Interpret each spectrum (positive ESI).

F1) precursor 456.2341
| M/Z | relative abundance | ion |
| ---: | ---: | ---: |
| 456.2344 | 100 | precursor |
| 142.0473 | 13 | C4H9NNaO3+ |
| 438.2227 | 7 | C24H33NNaO5+ loss of H2O |
| 311.1978 | 7 | C19H28NaO2+ |
| 173.0956 | 4 | C12H13O+ |
| 69.0699 | 3 | C5H9+ |
| 219.1008 | 3 | C13H15O3+ |
| 394.2363 | 3 |  |
| 437.2674 | 3 |  |
| 71.0855 | 3 | C5H11+ |
| 123.1166 | 3 | C9H15+ |
| 81.0698 | 3 | C6H9+ |
| 107.0853 | 3 | C8H11+ |
| 121.1009 | 2 |  |
| 95.0853 | 2 | C7H11+ |
| 412.2083 | 2 | C22H31NNaO5+ loss of C2H4O |
| 83.0854 | 2 | C6H11+ |
| 109.1010 | 2 | C8H13+ |
| 97.0646 | 2 | C6H9O+ |
| 439.2909 | 2 |  |
| 355.1865 | 2 | C20H28NaO4+ |
| 337.1766 | 2 | C20H26NaO3+ |
Annotation: Likely formula C24H35NO6 ([M+Na]+, ion C24H35NNaO6+). Estimated probability 0.95. Eluted at 321 s.

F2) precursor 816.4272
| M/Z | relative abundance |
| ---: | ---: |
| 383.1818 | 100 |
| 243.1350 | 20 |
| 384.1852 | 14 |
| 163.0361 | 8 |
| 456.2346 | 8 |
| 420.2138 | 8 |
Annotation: Not annotated. Eluted at 318 s.

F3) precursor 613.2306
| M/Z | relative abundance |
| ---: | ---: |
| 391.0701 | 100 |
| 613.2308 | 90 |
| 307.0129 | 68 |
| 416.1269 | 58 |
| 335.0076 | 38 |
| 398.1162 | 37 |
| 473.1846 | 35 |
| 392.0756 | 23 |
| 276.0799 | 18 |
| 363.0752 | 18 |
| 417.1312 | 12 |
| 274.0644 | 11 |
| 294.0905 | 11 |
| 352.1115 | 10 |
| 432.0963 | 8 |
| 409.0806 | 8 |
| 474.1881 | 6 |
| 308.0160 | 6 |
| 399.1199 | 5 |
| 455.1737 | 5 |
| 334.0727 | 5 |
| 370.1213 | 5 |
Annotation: No annotation. Eluted at 323 s.

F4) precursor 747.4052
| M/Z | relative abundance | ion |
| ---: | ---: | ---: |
| 385.1972 | 100 | C21H30NaO5+ |
| 245.1505 | 24 | C14H22NaO2+ |
| 386.2006 | 14 |  |
| 163.0361 | 7 | C7H8NaO3+ |
Annotation: The ion is C42H60NaO10+. Likely class: Naphthopyrans. Estimated probability 0.97. Eluted at 324 s.

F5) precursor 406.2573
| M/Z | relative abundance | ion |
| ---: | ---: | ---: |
| 343.1893 | 100 | C21H27O4+ loss of C2H9NO |
| 123.0438 | 72 | C7H7O2+ |
| 361.2000 | 64 | C21H29O5+ loss of C2H7N |
| 371.2206 | 44 | C23H31O4+ loss of H2O + NH3 |
| 109.1010 | 38 | C8H13+ |
| 120.0653 | 36 |  |
| 74.0599 | 29 |  |
| 119.0853 | 28 | C9H11+ |
| 389.2317 | 27 | C23H33O5+ loss of NH3 |
| 325.1790 | 24 | C21H25O3+ loss of C2H11NO2 |
| 95.0853 | 24 | C7H11+ |
| 147.1165 | 23 | C11H15+ |
| 265.1583 | 22 |  |
| 145.1008 | 22 | C11H13+ |
| 329.2100 | 22 | C21H29O3+ loss of C2H7NO2 |
| 81.0697 | 21 | C6H9+ |
| 203.1425 | 20 | C14H19O+ |
| 297.1838 | 20 | C20H25O2+ |
| 133.1009 | 20 | C10H13+ |
| 107.0853 | 19 | C8H11+ |
| 189.1635 | 18 | C14H21+ |
| 95.0490 | 17 | C6H7O+ |
Annotation: The ion is C23H36NO5+. Estimated probability 0.99. Eluted at 319 s.

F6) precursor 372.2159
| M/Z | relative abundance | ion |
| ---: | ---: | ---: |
| 138.0547 | 100 | C7H8NO2+ |
| 182.0808 | 26 | C9H12NO3+ |
| 344.2209 | 19 | C21H30NO3+ loss of CO |
| 300.1950 | 12 | C19H26NO2+ loss of C3H4O2 |
| 372.2153 | 9 | precursor |
| 140.0703 | 8 | C7H10NO2+ |
| 328.1900 | 5 | C20H26NO3+ loss of C2H4O |
| 139.0581 | 4 |  |
Annotation: The ion is C22H30NO4+. Estimated probability 0.95. Eluted at 322 s.

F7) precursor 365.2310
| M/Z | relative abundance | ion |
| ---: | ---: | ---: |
| 347.2207 | 100 | C21H31O4+ loss of H2O |
| 329.2102 | 63 | C21H29O3+ loss of 2 H2O |
| 365.2310 | 41 | precursor |
| 189.1634 | 41 | C14H21+ |
| 123.0438 | 36 | C7H7O2+ |
| 121.1009 | 23 |  |
| 141.0543 | 23 | C7H9O3+ |
| 109.1010 | 20 | C8H13+ |
| 311.1996 | 19 | C21H27O2+ loss of 3 H2O |
| 147.1166 | 18 | C11H15+ |
| 119.0853 | 16 | C9H11+ |
| 346.2079 | 15 |  |
| 95.0490 | 15 | C6H7O+ |
| 107.0853 | 14 | C8H11+ |
| 221.1167 | 14 | C13H17O3+ |
| 95.0853 | 14 | C7H11+ |
| 81.0697 | 14 | C6H9+ |
| 187.1479 | 13 | C14H19+ |
| 348.2239 | 12 |  |
| 145.1010 | 11 | C11H13+ |
| 243.1378 | 11 |  |
| 133.1009 | 10 | C10H13+ |
Annotation: The ion is C21H33O5+. Estimated probability 1.00. Eluted at 321 s.

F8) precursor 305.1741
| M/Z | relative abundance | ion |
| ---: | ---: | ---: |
| 287.1635 | 100 | C18H23O3+ loss of H2O |
| 165.0543 | 46 | C9H9O3+ |
| 113.0595 | 16 | C6H9O2+ |
| 288.1669 | 13 |  |
| 232.1087 | 8 |  |
| 231.1011 | 7 | C14H15O3+ loss of C4H10O |
| 139.0387 | 6 | C7H7O3+ |
| 133.1009 | 5 | C10H13+ |
| 205.0855 | 5 | C12H13O3+ |
Annotation: The ion is C18H25O4+. Estimated probability 1.00. Eluted at 318 s.

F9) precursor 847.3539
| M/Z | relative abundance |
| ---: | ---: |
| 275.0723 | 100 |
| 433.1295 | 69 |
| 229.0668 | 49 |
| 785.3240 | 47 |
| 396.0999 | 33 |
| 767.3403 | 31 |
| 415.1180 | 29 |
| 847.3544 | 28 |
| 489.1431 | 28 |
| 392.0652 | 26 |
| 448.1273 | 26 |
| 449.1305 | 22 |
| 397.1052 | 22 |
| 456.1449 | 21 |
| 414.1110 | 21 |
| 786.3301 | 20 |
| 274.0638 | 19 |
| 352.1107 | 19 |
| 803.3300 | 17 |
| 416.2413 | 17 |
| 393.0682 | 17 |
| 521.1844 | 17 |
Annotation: No confident match or formula. Eluted at 319 s.

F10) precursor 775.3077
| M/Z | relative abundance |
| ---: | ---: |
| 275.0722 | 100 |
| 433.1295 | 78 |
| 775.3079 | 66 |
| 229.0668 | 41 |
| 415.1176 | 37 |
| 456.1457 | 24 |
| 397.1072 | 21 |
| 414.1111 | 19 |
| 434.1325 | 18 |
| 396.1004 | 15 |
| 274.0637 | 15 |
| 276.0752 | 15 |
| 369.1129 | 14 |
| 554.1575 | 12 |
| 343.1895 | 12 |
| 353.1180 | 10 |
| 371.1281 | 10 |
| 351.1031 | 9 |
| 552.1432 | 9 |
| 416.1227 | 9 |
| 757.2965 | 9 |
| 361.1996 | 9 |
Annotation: Unknown. Eluted at 320 s.

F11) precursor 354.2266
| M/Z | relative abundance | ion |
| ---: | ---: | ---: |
| 294.2055 | 100 | C17H28NO3+ loss of C2H4O2 |
| 250.1796 | 39 | C15H24NO2+ |
| 156.1016 | 37 | C8H14NO2+ |
| 215.1402 | 28 |  |
| 168.1015 | 26 | C9H14NO2+ |
| 266.2109 | 16 | C16H28NO2+ loss of C3H4O3 |
| 295.2088 | 11 |  |
| 182.1171 | 10 | C10H16NO2+ |
| 276.1950 | 9 | C17H26NO2+ loss of C2H6O3 |
| 86.0962 | 7 | C5H12N+ |
| 312.2163 | 6 | C17H30NO4+ loss of C2H2O |
| 354.2265 | 6 | precursor |
| 121.1009 | 5 |  |
Annotation: Likely formula C19H31NO5 ([M+H]+, ion C19H32NO5+). Estimated probability 0.94. Eluted at 320 s.

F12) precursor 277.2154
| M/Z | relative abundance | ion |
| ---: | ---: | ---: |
| 277.2154 | 100 | precursor |
| 93.0697 | 21 | C7H9+ |
| 217.1945 | 20 | C16H25+ loss of C2H4O2 |
| 81.0697 | 18 | C6H9+ |
| 121.1009 | 16 |  |
| 147.1164 | 15 | C11H15+ |
| 133.1009 | 14 | C10H13+ |
| 107.0853 | 14 | C8H11+ |
| 207.1374 | 14 | C13H19O2+ loss of C5H10 |
| 259.2050 | 13 | C18H27O+ loss of H2O |
| 67.0542 | 12 | C5H7+ |
| 95.0853 | 12 | C7H11+ |
| 149.1321 | 12 | C11H17+ |
| 119.0852 | 12 | C9H11+ |
| 241.1944 | 10 | C18H25+ loss of 2 H2O |
| 135.1165 | 10 | C10H15+ |
| 163.1476 | 9 | C12H19+ |
| 123.1165 | 9 | C9H15+ |
| 193.1219 | 9 | C12H17O2+ loss of C6H12 |
| 161.1320 | 9 | C12H17+ |
| 171.1163 | 9 |  |
| 105.0696 | 8 | C8H9+ |
Annotation: The ion is C18H29O2+. Likely class: Fatty Acyls. Estimated probability 1.00. Eluted at 323 s.

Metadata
Organism or sample type: Alternaria
MS platform: Q Exactive
Study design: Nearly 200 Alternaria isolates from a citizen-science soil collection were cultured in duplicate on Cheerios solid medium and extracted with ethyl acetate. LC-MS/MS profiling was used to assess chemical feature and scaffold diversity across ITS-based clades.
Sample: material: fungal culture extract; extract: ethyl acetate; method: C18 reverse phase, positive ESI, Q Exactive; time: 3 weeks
Dataset: Chemical and Genetic Fungal Diversity
